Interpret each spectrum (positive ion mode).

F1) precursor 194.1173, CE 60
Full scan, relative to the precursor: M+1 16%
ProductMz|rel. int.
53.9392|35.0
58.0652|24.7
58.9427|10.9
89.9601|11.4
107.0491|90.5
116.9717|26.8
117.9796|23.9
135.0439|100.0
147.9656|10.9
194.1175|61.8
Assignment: Composition C11H16NO2+; not identified further. (p = 1.00). Retention time: 0.1 min.
Peak assignments: 58.0652 C3H8N+ (loss of C8H8O2); 107.0491 C7H7O+ (loss of C4H9NO); 135.0439 C8H7O2+ (loss of C3H9N); 194.1175 C11H16NO2+ (precursor)
Chance of each structure for C11H16NO2 [M]+: (4-carboxyphenyl)methyl-trimethylazanium, C[N+](C)(C)Cc1ccc(C(=O)O)cc1 0.19; other 0.81

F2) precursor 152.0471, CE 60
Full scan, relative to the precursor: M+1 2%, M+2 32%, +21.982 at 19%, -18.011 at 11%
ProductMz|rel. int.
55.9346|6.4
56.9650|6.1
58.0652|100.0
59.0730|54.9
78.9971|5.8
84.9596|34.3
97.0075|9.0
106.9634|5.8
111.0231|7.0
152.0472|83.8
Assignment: No annotation. Retention time: 0.3 min.

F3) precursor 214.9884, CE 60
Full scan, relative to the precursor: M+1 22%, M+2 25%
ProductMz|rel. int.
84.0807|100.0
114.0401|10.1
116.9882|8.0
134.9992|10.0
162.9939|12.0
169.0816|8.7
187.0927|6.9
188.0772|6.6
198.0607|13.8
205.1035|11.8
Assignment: No confident match or formula. Retention time: 0.4 min.

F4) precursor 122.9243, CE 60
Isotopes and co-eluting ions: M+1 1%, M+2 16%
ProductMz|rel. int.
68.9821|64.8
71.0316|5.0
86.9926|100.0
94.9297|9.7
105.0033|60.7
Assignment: Not annotated. Retention time: 0.4 min.

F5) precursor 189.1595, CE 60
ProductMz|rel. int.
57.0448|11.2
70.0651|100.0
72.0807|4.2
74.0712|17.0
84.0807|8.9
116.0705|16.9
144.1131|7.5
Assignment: Composition C9H21N2O2+; not identified further. (p = 0.99). Retention time: 0.5 min.
Peak assignments: 57.0448 C2H5N2+ (loss of C7H16O2); 70.0651 C4H8N+ (loss of C5H13NO2); 72.0807 C4H10N+ (loss of C5H11NO2); 84.0807 C5H10N+ (loss of C4H11NO2); 116.0705 C5H10NO2+ (loss of C4H11N)

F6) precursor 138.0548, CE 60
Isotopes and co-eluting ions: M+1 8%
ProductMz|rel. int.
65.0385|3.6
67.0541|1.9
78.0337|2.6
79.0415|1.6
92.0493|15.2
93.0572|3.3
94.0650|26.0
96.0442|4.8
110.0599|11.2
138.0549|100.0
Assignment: Composition C7H8NO2+; not identified further. Likely class: Pyridines and derivatives. (p = 1.00). Retention time: 0.5 min.
Peak assignments: 65.0385 C5H5+ (loss of C2H3NO2); 67.0541 C5H7+ (loss of C2HNO2); 78.0337 C5H4N+ (loss of C2H4O2); 92.0493 C6H6N+ (loss of CH2O2); 93.0572 C6H7N+•; 94.0650 C6H8N+ (loss of CO2); 96.0442 C5H6NO+ (loss of C2H2O); 110.0599 C6H8NO+ (loss of CO); 138.0549 C7H8NO2+ (precursor)

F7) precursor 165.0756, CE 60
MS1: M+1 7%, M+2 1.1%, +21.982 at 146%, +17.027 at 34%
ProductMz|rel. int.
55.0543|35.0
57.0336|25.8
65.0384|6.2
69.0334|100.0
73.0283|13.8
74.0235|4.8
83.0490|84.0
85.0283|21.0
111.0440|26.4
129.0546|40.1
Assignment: Composition C6H13O5+; not identified further. (p = 1.00). Retention time: 0.5 min.
Peak assignments: 55.0543 C4H7+ (loss of C2H6O5); 57.0336 C3H5O+ (loss of C3H8O4); 65.0384 C5H5+ (loss of CH8O5); 69.0334 C4H5O+ (loss of C2H8O4); 73.0283 C3H5O2+ (loss of C3H8O3); 83.0490 C5H7O+ (loss of CH6O4); 85.0283 C4H5O2+ (loss of C2H8O3); 111.0440 C6H7O2+ (loss of 3 H2O); 129.0546 C6H9O3+ (loss of 2 H2O)

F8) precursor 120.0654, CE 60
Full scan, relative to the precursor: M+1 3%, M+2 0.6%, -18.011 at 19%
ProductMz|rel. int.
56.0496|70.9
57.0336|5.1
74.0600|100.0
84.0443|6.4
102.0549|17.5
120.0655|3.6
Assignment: C4H10NO3+; most likely C4H9NO3 as [M+H]+. No structure assigned. Likely class: Carboxylic acids and derivatives. (p = 1.00). Retention time: 0.5 min.
Peak assignments: 56.0496 C3H6N+ (loss of CH2O2 + H2O); 57.0336 C3H5O+ (loss of CH5NO2); 74.0600 C3H8NO+ (loss of CH2O2); 84.0443 C4H6NO+ (loss of 2 H2O); 102.0549 C4H8NO2+ (loss of H2O); 120.0655 C4H10NO3+ (precursor)
Chance of each structure for C4H9NO3 [M+H]+: threonine, CC(O)C(N)C(=O)O 0.16; other 0.84

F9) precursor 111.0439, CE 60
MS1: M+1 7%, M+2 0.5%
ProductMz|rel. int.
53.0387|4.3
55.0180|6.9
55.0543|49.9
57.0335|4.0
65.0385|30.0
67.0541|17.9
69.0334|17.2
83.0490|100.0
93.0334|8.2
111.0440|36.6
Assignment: Composition C6H7O2+; not identified further. (p = 1.00). Retention time: 0.5 min.
Peak assignments: 53.0387 C4H5+ (loss of C2H2O2); 55.0180 C3H3O+ (loss of C3H4O); 55.0543 C4H7+ (loss of C2O2); 65.0385 C5H5+ (loss of CH2O2); 67.0541 C5H7+ (loss of CO2); 69.0334 C4H5O+ (loss of C2H2O); 83.0490 C5H7O+ (loss of CO); 93.0334 C6H5O+ (loss of H2O); 111.0440 C6H7O2+ (precursor)

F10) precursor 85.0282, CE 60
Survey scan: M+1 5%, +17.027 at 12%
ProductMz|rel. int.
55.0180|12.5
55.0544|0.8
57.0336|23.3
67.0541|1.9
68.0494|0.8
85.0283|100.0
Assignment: Composition C4H5O2+; not identified further. May be an in-source fragment. (p = 1.00). Retention time: 0.5 min.
Peak assignments: 55.0180 C3H3O+ (loss of CH2O); 57.0336 C3H5O+ (loss of CO); 85.0283 C4H5O2+ (precursor)

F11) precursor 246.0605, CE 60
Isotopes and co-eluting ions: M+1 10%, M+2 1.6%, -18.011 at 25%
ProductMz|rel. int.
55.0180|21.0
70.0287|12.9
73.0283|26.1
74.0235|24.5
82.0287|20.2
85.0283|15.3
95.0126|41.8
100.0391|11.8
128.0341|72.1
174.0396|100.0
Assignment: Composition C9H12NO7+; not identified further. Likely class: Carboxylic acids and derivatives. (p = 0.96). Retention time: 0.5 min.
Peak assignments: 55.0180 C3H3O+ (loss of C6H9NO6); 70.0287 C3H4NO+ (loss of C6H8O6); 73.0283 C3H5O2+ (loss of C6H7NO5); 74.0235 C2H4NO2+ (loss of C7H8O5); 82.0287 C4H4NO+ (loss of C5H8O6); 85.0283 C4H5O2+ (loss of C5H7NO5); 95.0126 C5H3O2+ (loss of C4H9NO5); 100.0391 C4H6NO2+ (loss of C5H6O5); 128.0341 C5H6NO3+ (loss of C4H6O4); 174.0396 C6H8NO5+ (loss of C3H4O2)

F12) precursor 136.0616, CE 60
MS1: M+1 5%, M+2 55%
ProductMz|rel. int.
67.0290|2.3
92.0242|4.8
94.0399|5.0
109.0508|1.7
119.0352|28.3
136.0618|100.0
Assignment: Composition C5H6N5+; not identified further. (p = 1.00). Retention time: 0.5 min.
Peak assignments: 67.0290 C3H3N2+ (loss of C2H3N3); 92.0242 C4H2N3+ (loss of CH4N2); 94.0399 C4H4N3+ (loss of CH2N2); 109.0508 C4H5N4+ (loss of HCN); 119.0352 C5H3N4+ (loss of NH3); 136.0618 C5H6N5+ (precursor)

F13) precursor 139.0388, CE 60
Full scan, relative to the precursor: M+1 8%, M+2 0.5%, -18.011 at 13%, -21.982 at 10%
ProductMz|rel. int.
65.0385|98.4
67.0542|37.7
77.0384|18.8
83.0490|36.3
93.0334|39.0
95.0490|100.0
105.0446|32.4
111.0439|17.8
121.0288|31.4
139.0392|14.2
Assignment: Composition C7H7O3+; not identified further. May be an in-source fragment. (p = 1.00). Retention time: 0.5 min.
Peak assignments: 65.0385 C5H5+ (loss of C2H2O3); 67.0542 C5H7+ (loss of C2O3); 77.0384 C6H5+ (loss of CH2O3); 83.0490 C5H7O+ (loss of C2O2); 93.0334 C6H5O+ (loss of CH2O2); 95.0490 C6H7O+ (loss of CO2); 111.0439 C6H7O2+ (loss of CO); 121.0288 C7H5O2+ (loss of H2O); 139.0392 C7H7O3+ (precursor)

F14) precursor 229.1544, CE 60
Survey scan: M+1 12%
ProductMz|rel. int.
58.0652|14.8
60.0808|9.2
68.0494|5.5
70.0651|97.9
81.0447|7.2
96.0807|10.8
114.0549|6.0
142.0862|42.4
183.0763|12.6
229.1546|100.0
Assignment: Composition C11H21N2O3+; not identified further. (p = 0.99). Retention time: 0.5 min.
Peak assignments: 58.0652 C3H8N+ (loss of C8H13NO3); 60.0808 C3H10N+ (loss of C8H11NO3); 68.0494 C4H6N+ (loss of C7H15NO3); 70.0651 C4H8N+ (loss of C7H13NO3); 81.0447 C4H5N2+ (loss of C7H16O3); 96.0807 C6H10N+ (loss of C5H11NO3); 114.0549 C5H8NO2+ (loss of C6H13NO); 142.0862 C7H12NO2+ (loss of C4H9NO); 229.1546 C11H21N2O3+ (precursor)
Chance of each structure for C11H20N2O3 [M]+: Tmap, CC(C(=O)N1CCCC1C(=O)[O-])[N+](C)(C)C 0.30; other 0.70

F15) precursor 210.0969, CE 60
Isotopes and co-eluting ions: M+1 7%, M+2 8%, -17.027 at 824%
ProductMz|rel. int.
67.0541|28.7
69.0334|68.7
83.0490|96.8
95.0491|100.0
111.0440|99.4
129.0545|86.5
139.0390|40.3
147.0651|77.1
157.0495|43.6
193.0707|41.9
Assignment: Composition C7H16NO6+; not identified further. (p = 1.00). Retention time: 0.5 min.
Peak assignments: 67.0541 C5H7+ (loss of C2H9NO6); 69.0334 C4H5O+ (loss of C3H11NO5); 83.0490 C5H7O+ (loss of C2H9NO5); 95.0491 C6H7O+ (loss of CH9NO5); 111.0440 C6H7O2+ (loss of CH9NO4); 129.0545 C6H9O3+ (loss of CH7NO3); 139.0390 C7H7O3+ (loss of H9NO3); 147.0651 C6H11O4+ (loss of CH5NO2); 157.0495 C7H9O4+ (loss of 2 H2O + NH3); 193.0707 C7H13O6+ (loss of NH3)

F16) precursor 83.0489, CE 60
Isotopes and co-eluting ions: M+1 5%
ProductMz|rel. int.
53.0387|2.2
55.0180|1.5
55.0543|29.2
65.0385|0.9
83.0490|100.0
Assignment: Composition C5H7O+; not identified further. (p = 1.00). Retention time: 0.5 min.
Peak assignments: 53.0387 C4H5+ (loss of CH2O); 55.0180 C3H3O+ (loss of C2H4); 55.0543 C4H7+ (loss of CO); 83.0490 C5H7O+ (precursor)

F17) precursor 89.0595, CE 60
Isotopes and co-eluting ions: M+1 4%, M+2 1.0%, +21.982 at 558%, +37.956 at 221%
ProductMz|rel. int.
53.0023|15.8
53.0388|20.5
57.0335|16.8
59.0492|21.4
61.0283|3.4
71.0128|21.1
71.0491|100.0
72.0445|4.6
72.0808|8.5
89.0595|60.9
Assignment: C4H9O2+; most likely C4H8O2 as [M+H]+. No structure assigned. (p = 0.98). Retention time: 0.6 min.
Peak assignments: 53.0388 C4H5+ (loss of 2 H2O); 57.0335 C3H5O+ (loss of CH4O); 59.0492 C3H7O+ (loss of CH2O); 71.0491 C4H7O+ (loss of H2O); 89.0595 C4H9O2+ (precursor)
Chance of each structure for C4H8O2 [M+H]+: isobutanoate, CC(C)C(=O)O 0.35; 2-hydroxy-2-methylpropanal, CC(C)(O)C=O 0.06; 1-Hydroxybutan-2-one, CCC(=O)CO 0.05; but-2-ene-1,4-diol, OCC=CCO 0.04; 1,4-Dioxane, C1COCCO1 0.03; other 0.47

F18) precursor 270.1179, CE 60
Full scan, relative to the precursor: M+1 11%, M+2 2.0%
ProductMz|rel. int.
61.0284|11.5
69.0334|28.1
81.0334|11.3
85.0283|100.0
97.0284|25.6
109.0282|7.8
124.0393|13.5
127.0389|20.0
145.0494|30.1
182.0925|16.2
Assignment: C9H20NO8+; most likely C9H16O8 as [M+NH4]+. No structure assigned. (p = 0.96). Retention time: 0.6 min.
Peak assignments: 61.0284 C2H5O2+; 69.0334 C4H5O+; 81.0334 C5H5O+ (loss of C4H15NO7); 85.0283 C4H5O2+ (loss of C5H15NO6); 97.0284 C5H5O2+ (loss of C4H15NO6); 109.0282 C6H5O2+ (loss of C3H15NO6); 127.0389 C6H7O3+ (loss of C3H13NO5); 145.0494 C6H9O4+ (loss of C3H11NO4)

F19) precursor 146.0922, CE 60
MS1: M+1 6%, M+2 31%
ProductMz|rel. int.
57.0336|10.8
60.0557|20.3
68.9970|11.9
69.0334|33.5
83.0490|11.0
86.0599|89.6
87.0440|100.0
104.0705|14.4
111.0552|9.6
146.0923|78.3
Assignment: C5H12N3O2+; most likely C5H11N3O2 as [M+H]+. No structure assigned. (p = 0.97). Retention time: 0.6 min.
Peak assignments: 57.0336 C3H5O+ (loss of C2H7N3O); 68.9970 C3HO2+ (loss of C2H11N3); 69.0334 C4H5O+ (loss of CH7N3O); 86.0599 C4H8NO+ (loss of CH4N2O); 87.0440 C4H7O2+ (loss of CH5N3); 104.0705 C4H10NO2+ (loss of CH2N2); 111.0552 C5H7N2O+ (loss of H2O + NH3); 146.0923 C5H12N3O2+ (precursor)
Chance of each structure for C5H11N3O2 [M+H]+: 4-(hydrazinylmethylideneamino)butanoic acid, NN=CNCCCC(=O)O 0.45; 4-guanidinobutanoic acid, NC(N)=NCCCC(=O)O 0.29; other 0.26

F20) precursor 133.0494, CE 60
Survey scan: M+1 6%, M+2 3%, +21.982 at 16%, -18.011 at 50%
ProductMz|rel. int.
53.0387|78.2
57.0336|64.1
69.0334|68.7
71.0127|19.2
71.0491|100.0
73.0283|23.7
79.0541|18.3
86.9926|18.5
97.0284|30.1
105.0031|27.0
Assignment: Composition C5H9O4+; not identified further. (p = 1.00). Retention time: 0.6 min.
Peak assignments: 53.0387 C4H5+ (loss of CH4O4); 57.0336 C3H5O+ (loss of C2H4O3); 69.0334 C4H5O+ (loss of CH2O2 + H2O); 71.0127 C3H3O2+ (loss of C2H6O2); 71.0491 C4H7O+ (loss of CH2O3); 73.0283 C3H5O2+ (loss of C2H4O2); 97.0284 C5H5O2+ (loss of 2 H2O)

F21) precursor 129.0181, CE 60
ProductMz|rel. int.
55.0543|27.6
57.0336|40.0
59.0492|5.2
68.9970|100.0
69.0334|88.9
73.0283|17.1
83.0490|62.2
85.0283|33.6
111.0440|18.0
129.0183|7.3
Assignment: Composition C5H5O4+; not identified further. May be an in-source fragment. (p = 1.00). Retention time: 0.6 min.
Peak assignments: 57.0336 C3H5O+ (loss of C2O3); 68.9970 C3HO2+ (loss of C2H4O2); 73.0283 C3H5O2+ (loss of C2O2); 85.0283 C4H5O2+ (loss of CO2); 129.0183 C5H5O4+ (precursor)

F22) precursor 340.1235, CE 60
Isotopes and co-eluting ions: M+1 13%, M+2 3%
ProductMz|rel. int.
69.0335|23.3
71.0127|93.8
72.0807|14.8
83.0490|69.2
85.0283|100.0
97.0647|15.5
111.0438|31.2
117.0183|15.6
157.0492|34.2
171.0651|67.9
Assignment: Best ion formula, uncertain: C12H22NO10+. (p = 0.76). Retention time: 0.6 min.
Peak assignments: 69.0335 C4H5O+; 71.0127 C3H3O2+; 83.0490 C5H7O+; 85.0283 C4H5O2+; 97.0647 C6H9O+; 111.0438 C6H7O2+; 117.0183 C4H5O4+; 157.0492 C7H9O4+ (loss of C5H13NO6); 171.0651 C8H11O4+ (loss of C4H11NO6)

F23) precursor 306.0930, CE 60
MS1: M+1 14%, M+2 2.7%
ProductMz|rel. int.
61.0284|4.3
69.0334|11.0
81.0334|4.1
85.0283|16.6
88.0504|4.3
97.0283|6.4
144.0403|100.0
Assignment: C10H16N3O8+; most likely C10H15N3O8 as [M+H]+. No structure assigned. (p = 0.99). Retention time: 0.6 min.
Peak assignments: 61.0284 C2H5O2+; 69.0334 C4H5O+; 81.0334 C5H5O+; 85.0283 C4H5O2+; 97.0283 C5H5O2+; 144.0403 C4H6N3O3+ (loss of C6H10O5)
Chance of each structure for C10H15N3O8 [M+H]+: Convicine, Nc1[nH]c(=O)[nH]c(=O)c1OC1OC(CO)C(O)C(O)C1O 0.13; other 0.87

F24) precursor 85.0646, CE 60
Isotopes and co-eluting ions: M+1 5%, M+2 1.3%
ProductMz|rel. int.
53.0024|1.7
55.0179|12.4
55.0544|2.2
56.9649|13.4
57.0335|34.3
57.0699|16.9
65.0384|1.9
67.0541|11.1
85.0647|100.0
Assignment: Composition C5H9O+; not identified further. (p = 0.99). Retention time: 0.6 min.
Peak assignments: 55.0179 C3H3O+ (loss of C2H6); 55.0544 C4H7+ (loss of CH2O); 57.0335 C3H5O+ (loss of C2H4); 57.0699 C4H9+ (loss of CO); 67.0541 C5H7+ (loss of H2O); 85.0647 C5H9O+ (precursor)

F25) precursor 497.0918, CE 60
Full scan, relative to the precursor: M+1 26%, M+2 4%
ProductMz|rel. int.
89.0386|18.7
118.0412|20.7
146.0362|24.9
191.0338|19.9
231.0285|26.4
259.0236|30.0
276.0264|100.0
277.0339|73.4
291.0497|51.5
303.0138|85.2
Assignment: C21H21O14+; most likely C21H20O14 as [M+H]+. No structure assigned. Likely class: Tannins. (p = 0.75). Retention time: 0.6 min.
Peak assignments: 89.0386 C7H5+; 118.0412 C8H6O+•; 146.0362 C9H6O2+•; 191.0338 C10H7O4+; 231.0285 C12H7O5+; 259.0236 C13H7O6+; 276.0264 C13H8O7+•; 277.0339 C13H9O7+; 291.0497 C14H11O7+
Chance of each structure for C21H20O14 [M+H]+: COC1OC2COC(=O)c3cc(O)c(O)c(O)c3-c3c(cc(O)c(O)c3O)C(=O)OC2C(O)C1O 0.32; COc1c(O)c(O)cc2c1-c1c(cc(O)c(O)c1O)C(=O)OC(C(O)C=O)C(O)C(O)COC2=O (in silico) 0.03; other 0.65

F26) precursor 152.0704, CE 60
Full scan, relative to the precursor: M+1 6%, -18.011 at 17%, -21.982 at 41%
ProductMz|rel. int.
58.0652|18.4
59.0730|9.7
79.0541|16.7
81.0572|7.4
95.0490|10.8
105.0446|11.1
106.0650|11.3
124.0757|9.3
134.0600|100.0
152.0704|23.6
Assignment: Composition C8H10NO2+; not identified further. (p = 1.00). Retention time: 0.7 min.
Peak assignments: 79.0541 C6H7+ (loss of C2H3NO2); 95.0490 C6H7O+ (loss of C2H3NO); 106.0650 C7H8N+ (loss of CH2O2); 124.0757 C7H10NO+ (loss of CO); 134.0600 C8H8NO+ (loss of H2O); 152.0704 C8H10NO2+ (precursor)

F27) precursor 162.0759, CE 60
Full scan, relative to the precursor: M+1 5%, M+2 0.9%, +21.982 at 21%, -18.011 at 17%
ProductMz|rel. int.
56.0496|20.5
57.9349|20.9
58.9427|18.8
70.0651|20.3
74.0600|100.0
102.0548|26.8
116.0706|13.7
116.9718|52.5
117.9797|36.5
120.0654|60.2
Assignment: C6H12NO4+; most likely C6H11NO4 as [M+H]+. No structure assigned. Likely class: Carboxylic acids and derivatives. (p = 0.99). Retention time: 0.7 min.
Peak assignments: 56.0496 C3H6N+ (loss of C3H6O4); 70.0651 C4H8N+ (loss of C2H4O4); 74.0600 C3H8NO+ (loss of C3H4O3); 102.0548 C4H8NO2+ (loss of C2H4O2); 116.0706 C5H10NO2+ (loss of CH2O2); 120.0654 C4H10NO3+ (loss of C2H2O)
Chance of each structure for C6H11NO4 [M+H]+: N-acetyl-threonine, CC(=O)NC(C(=O)O)C(C)O 0.21; other 0.79

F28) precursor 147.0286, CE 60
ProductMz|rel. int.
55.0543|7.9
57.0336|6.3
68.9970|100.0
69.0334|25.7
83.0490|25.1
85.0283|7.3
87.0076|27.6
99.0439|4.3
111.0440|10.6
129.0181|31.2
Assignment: C5H7O5+; most likely C5H6O5 as [M+H]+. No structure assigned. (p = 0.96). Retention time: 0.7 min.
Peak assignments: 57.0336 C3H5O+ (loss of C2H2O4); 68.9970 C3HO2+ (loss of C2H6O3); 69.0334 C4H5O+ (loss of CH2O4); 85.0283 C4H5O2+ (loss of CH2O3); 87.0076 C3H3O3+ (loss of C2H4O2); 129.0181 C5H5O4+ (loss of H2O)
Chance of each structure for C5H6O5 [M+H]+: 3-hydroxypent-2-enedioic acid, O=C(O)C=C(O)CC(=O)O 0.29; 2-hydroxy-2-methyl-1,3-dioxane-4,6-dione, CC1(O)OC(=O)CC(=O)O1 0.04; other 0.67

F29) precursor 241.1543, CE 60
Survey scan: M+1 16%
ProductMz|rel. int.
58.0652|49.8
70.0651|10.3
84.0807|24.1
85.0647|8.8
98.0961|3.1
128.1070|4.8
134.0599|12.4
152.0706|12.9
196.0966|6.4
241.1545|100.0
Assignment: Composition C12H21N2O3+; not identified further. (p = 1.00). Retention time: 0.7 min.
Peak assignments: 58.0652 C3H8N+ (loss of C9H13NO3); 70.0651 C4H8N+ (loss of C8H13NO3); 84.0807 C5H10N+ (loss of C7H11NO3); 85.0647 C5H9O+ (loss of C7H12N2O2); 98.0961 C6H12N+ (loss of C6H9NO3); 128.1070 C7H14NO+ (loss of C5H7NO2); 152.0706 C8H10NO2+ (loss of C4H11NO); 196.0966 C10H14NO3+ (loss of C2H7N); 241.1545 C12H21N2O3+ (precursor)
Chance of each structure: N,N-dimethyl-prolyl-proline, C[N+]1(C)CCCC1C(=O)N1CCCC1C(=O)O as [M]+ 0.30; CN(C)CCC=CC(=O)N1CCCC1C(=O)O as [M+H]+ (in silico) 0.03; other 0.67

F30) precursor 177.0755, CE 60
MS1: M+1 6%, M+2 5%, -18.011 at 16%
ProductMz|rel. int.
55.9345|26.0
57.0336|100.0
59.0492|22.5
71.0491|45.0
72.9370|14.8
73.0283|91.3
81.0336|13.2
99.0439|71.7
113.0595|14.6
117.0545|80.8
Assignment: C7H13O5+; most likely C7H12O5 as [M+H]+. No structure assigned. (p = 0.96). Retention time: 0.7 min.
Peak assignments: 57.0336 C3H5O+ (loss of C4H8O4); 59.0492 C3H7O+ (loss of C4H6O4); 71.0491 C4H7O+ (loss of C3H6O4); 73.0283 C3H5O2+ (loss of C4H8O3); 81.0336 C5H5O+ (loss of C2H8O4); 99.0439 C5H7O2+ (loss of C2H6O3); 113.0595 C6H9O2+ (loss of CH2O2 + H2O); 117.0545 C5H9O3+ (loss of C2H4O2)

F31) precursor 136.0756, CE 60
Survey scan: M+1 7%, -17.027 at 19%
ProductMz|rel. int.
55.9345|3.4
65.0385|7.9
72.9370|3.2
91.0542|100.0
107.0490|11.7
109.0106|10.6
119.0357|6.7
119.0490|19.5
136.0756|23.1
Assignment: Composition C8H10NO+; not identified further. Likely class: Phenols. May be an in-source fragment. (p = 1.00). Retention time: 0.7 min.
Peak assignments: 65.0385 C5H5+ (loss of C3H5NO); 91.0542 C7H7+ (loss of CH3NO); 107.0490 C7H7O+ (loss of CH3N); 119.0490 C8H7O+ (loss of NH3); 136.0756 C8H10NO+ (precursor)

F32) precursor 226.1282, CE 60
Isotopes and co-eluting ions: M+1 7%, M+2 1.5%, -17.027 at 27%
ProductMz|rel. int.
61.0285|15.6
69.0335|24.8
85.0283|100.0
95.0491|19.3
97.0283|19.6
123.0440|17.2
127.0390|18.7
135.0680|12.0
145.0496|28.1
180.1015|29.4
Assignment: Composition C8H20NO6+; not identified further. (p = 0.99). Retention time: 0.8 min.
Peak assignments: 61.0285 C2H5O2+ (loss of C6H15NO4); 69.0335 C4H5O+ (loss of C4H15NO5); 85.0283 C4H5O2+ (loss of C4H15NO4); 95.0491 C6H7O+ (loss of C2H13NO5); 97.0283 C5H5O2+ (loss of C3H15NO4); 123.0440 C7H7O2+ (loss of CH13NO4); 127.0390 C6H7O3+ (loss of C2H13NO3); 145.0496 C6H9O4+ (loss of C2H11NO2)

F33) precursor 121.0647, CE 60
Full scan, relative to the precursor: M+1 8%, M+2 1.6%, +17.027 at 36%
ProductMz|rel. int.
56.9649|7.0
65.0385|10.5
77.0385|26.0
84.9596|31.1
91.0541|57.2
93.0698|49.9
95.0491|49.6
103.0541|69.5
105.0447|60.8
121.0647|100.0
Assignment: Composition C8H9O+; not identified further. (p = 1.00). Retention time: 0.8 min.
Peak assignments: 65.0385 C5H5+ (loss of C3H4O); 77.0385 C6H5+ (loss of C2H4O); 91.0541 C7H7+ (loss of CH2O); 93.0698 C7H9+ (loss of CO); 95.0491 C6H7O+ (loss of C2H2); 103.0541 C8H7+ (loss of H2O); 121.0647 C8H9O+ (precursor)

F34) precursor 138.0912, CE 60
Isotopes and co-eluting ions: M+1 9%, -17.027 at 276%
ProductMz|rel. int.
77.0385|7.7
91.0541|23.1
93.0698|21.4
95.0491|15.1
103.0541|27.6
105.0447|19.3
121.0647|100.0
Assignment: Neutral formula C8H11NO ([M+H]+); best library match Tyramine, SMILES NCCc1ccc(O)cc1. The spectrum does not separate it from m-Tyramine (NCCc1cccc(O)c1). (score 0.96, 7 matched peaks). Retention time: 0.9 min.
Peak assignments: 77.0385 C6H5+ (loss of C2H7NO); 91.0541 C7H7+ (loss of CH5NO); 93.0698 C7H9+ (loss of CH3NO); 95.0491 C6H7O+ (loss of C2H5N); 103.0541 C8H7+ (loss of H2O + NH3); 121.0647 C8H9O+ (loss of NH3)

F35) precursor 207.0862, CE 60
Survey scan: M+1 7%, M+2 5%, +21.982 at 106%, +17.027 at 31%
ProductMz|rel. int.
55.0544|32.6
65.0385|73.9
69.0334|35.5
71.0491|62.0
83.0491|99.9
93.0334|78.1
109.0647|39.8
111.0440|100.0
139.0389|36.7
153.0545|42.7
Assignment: C8H15O6+; most likely C8H14O6 as [M+H]+. No structure assigned. (p = 1.00). Retention time: 0.9 min.
Peak assignments: 55.0544 C4H7+ (loss of C4H8O6); 65.0385 C5H5+ (loss of C3H10O6); 69.0334 C4H5O+ (loss of C4H10O5); 71.0491 C4H7O+ (loss of C4H8O5); 83.0491 C5H7O+ (loss of C3H8O5); 93.0334 C6H5O+ (loss of C2H10O5); 109.0647 C7H9O+ (loss of CH6O5); 111.0440 C6H7O2+ (loss of C2H8O4); 139.0389 C7H7O3+ (loss of CH8O3); 153.0545 C8H9O3+ (loss of 3 H2O)
Chance of each structure for C8H14O6 [M+H]+: COC(=O)C1(O)CC(O)C(O)C(O)C1 0.40; 1,3,4-trihydroxy-5-methoxycyclohexane-1-carboxylic acid, COC1CC(O)(C(=O)O)CC(O)C1O 0.11; other 0.49

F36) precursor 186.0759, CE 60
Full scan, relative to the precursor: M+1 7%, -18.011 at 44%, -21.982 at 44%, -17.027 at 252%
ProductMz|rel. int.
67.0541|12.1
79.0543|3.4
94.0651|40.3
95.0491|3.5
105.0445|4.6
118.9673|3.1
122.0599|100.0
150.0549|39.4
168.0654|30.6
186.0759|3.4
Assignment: C8H12NO4+; most likely C8H11NO4 as [M+H]+. No structure assigned. (p = 0.99). Retention time: 0.9 min.
Peak assignments: 67.0541 C5H7+ (loss of C3H5NO4); 94.0651 C6H8N+ (loss of C2H4O4); 122.0599 C7H8NO+ (loss of CH2O2 + H2O); 150.0549 C8H8NO2+ (loss of 2 H2O); 168.0654 C8H10NO3+ (loss of H2O); 186.0759 C8H12NO4+ (precursor)
Chance of each structure for C8H11NO4 [M+H]+: 2,4,5-tris(hydroxymethyl)pyridin-3-ol, OCc1cnc(CO)c(O)c1CO 0.08; Cc1ncc(CO)c(C(O)O)c1O (in silico) 0.05; other 0.87

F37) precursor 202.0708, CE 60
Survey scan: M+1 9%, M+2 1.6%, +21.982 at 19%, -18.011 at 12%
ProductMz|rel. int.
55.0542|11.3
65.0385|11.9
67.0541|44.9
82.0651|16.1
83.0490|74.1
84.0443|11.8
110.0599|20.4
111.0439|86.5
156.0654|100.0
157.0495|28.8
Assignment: Composition C8H12NO5+; not identified further. (p = 0.99). Retention time: 0.9 min.
Peak assignments: 55.0542 C4H7+ (loss of C4H5NO5); 65.0385 C5H5+ (loss of C3H7NO5); 67.0541 C5H7+ (loss of C3H5NO5); 82.0651 C5H8N+ (loss of C3H4O5); 83.0490 C5H7O+ (loss of C3H5NO4); 84.0443 C4H6NO+ (loss of C4H6O4); 110.0599 C6H8NO+ (loss of C2H4O4); 111.0439 C6H7O2+ (loss of C2H5NO3); 156.0654 C7H10NO3+ (loss of CH2O2); 157.0495 C7H9O4+ (loss of CH3NO)

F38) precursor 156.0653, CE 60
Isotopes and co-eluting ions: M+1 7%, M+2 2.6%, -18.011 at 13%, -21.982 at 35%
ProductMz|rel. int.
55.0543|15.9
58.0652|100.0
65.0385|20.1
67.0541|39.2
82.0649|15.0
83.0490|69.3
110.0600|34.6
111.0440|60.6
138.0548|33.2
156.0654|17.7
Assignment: Composition C7H10NO3+; not identified further. (p = 0.99). Retention time: 0.9 min.
Peak assignments: 55.0543 C4H7+ (loss of C3H3NO3); 58.0652 C3H8N+ (loss of C4H2O3); 65.0385 C5H5+ (loss of C2H5NO3); 67.0541 C5H7+ (loss of C2H3NO3); 82.0649 C5H8N+ (loss of C2H2O3); 83.0490 C5H7O+ (loss of C2H3NO2); 110.0600 C6H8NO+ (loss of CH2O2); 111.0440 C6H7O2+ (loss of CH3NO); 138.0548 C7H8NO2+ (loss of H2O); 156.0654 C7H10NO3+ (precursor)

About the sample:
Source: Quercus ilex
Mass spectrometer: Thermo Q Exactive Orbitrap
Study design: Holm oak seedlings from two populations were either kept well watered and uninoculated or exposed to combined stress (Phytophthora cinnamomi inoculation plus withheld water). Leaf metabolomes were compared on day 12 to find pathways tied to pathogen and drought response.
Material: leaf
Method: positive mode
Time: day 12
Treatment: control (watered, not inoculated)
Run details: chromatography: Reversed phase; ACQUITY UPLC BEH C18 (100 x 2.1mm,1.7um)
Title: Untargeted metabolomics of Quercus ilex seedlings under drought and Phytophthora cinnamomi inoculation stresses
